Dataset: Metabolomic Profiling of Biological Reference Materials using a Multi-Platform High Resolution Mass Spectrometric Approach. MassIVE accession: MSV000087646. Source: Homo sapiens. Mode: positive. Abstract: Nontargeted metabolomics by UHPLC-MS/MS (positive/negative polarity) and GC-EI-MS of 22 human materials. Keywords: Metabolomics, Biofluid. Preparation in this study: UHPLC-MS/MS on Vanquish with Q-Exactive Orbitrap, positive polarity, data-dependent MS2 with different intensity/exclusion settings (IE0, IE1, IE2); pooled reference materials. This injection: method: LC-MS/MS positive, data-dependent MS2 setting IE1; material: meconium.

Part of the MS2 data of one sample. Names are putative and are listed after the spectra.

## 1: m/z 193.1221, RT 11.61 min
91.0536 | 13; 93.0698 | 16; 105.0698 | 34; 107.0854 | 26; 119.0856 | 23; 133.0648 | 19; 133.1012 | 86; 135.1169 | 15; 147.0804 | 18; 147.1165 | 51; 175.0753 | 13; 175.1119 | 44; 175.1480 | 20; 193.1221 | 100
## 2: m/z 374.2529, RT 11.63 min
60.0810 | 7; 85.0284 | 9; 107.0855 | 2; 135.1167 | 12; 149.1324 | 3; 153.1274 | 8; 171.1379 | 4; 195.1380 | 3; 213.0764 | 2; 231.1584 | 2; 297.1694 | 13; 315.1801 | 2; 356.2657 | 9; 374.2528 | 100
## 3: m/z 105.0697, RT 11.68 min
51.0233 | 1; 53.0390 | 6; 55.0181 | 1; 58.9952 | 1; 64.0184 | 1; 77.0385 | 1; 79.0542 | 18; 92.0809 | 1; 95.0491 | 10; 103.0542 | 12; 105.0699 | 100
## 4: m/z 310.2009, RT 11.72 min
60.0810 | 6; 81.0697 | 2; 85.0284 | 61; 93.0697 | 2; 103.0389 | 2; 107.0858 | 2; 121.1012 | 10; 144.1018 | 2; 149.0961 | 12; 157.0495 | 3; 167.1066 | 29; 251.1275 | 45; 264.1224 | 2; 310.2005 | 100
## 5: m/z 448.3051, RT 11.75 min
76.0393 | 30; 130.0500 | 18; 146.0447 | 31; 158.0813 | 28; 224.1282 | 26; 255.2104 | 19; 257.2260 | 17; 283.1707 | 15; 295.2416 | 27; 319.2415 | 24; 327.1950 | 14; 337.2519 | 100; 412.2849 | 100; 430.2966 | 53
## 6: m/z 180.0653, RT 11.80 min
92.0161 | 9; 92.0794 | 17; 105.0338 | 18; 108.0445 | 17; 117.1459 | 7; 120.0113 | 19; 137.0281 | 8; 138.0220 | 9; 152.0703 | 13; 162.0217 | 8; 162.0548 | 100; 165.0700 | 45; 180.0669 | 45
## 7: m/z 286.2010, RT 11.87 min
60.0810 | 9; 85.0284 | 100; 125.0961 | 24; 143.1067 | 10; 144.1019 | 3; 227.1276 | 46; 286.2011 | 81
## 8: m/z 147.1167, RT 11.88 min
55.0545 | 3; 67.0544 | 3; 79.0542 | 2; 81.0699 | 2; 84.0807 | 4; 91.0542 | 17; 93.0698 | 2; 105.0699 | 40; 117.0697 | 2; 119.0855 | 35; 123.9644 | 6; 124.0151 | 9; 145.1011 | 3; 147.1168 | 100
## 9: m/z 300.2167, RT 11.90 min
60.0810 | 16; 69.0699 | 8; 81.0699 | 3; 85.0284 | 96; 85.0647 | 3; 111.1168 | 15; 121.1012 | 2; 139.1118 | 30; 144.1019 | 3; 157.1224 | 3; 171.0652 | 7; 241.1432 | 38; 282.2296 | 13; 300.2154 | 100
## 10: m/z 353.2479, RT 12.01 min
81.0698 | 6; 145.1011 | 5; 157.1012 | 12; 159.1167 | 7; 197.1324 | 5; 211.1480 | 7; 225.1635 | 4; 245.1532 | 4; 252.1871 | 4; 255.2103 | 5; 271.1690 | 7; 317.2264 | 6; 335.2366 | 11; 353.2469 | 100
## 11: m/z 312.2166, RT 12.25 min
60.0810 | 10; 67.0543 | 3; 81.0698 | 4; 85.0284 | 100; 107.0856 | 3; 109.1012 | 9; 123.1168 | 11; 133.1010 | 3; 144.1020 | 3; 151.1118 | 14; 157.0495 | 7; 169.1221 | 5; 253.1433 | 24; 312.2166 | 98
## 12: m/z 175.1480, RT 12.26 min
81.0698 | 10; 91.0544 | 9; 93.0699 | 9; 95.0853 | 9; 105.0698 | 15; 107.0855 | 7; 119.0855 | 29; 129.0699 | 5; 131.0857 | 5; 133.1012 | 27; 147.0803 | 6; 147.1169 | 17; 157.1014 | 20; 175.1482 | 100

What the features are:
1 (193.1221): Composition C12H17O2+; not identified further. Confidence 1.00.
2 (374.2529): CAR 12:1;O2, C19H35NO6, [M+H]+; acylcarnitine by its class-specific fragments. The places of the oxygens and of any double bond are not determined.
3 (105.0697): Composition C8H9+; not identified further.
4 (310.2009): Lipid: CAR 10:3 (C17H27NO4, [M+H]+).
5 (448.3051): Peaks explained: 430.2966 C26H40NO4+, 412.2849 C26H38NO3+, 337.2519 C24H33O+, 146.0447 C5H8NO4+. Composition C26H42NO5+; not identified further. Class: Steroids and steroid derivatives. Confidence 1.00.
6 (180.0653): Likely formula C9H9NO3 ([M+H]+, ion C9H10NO3+).
Structure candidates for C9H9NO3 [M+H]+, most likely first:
Adrenochrome, CN1CC(O)C2=CC(=O)C(=O)C=C21 0.36
3-hydroxy-2-methyl-2,3-dihydro-1H-indole-5,6-dione, CC1NC2=CC(=O)C(=O)C=C2C1O 0.26
4-hydroxy-2,3-dihydro-1H-indole-5-carboxylic acid, O=C(O)c1ccc2c(c1O)CCN2 0.04
none of these 0.34
7 (286.2010): Peaks explained: 227.1276 C12H19O4+, 143.1067 C8H15O2+, 125.0961 C8H13O+, 85.0284 C4H5O2+, 60.0810 C3H10N+. Composition C15H28NO4+; not identified further. Class: Fatty Acyls. Confidence 1.00.
8 (147.1167): Composition C11H15+; not identified further. Confidence 1.00.
9 (300.2167): [M+H]+ of CAR 9:1, C16H29NO4 (rule-based lipid annotation).
10 (353.2479): Main product ions: 335.2366 C24H31O+, 271.1690 C18H23O2+, 159.1167 C12H15+, 157.1012 C12H13+. Composition C24H33O2+; not identified further. Class: Steroids and steroid derivatives. Confidence 0.98.
11 (312.2166): Level 3: CAR 10:2 | C17H29NO4 | [M+H]+.
12 (175.1480): Composition C13H19+; not identified further.
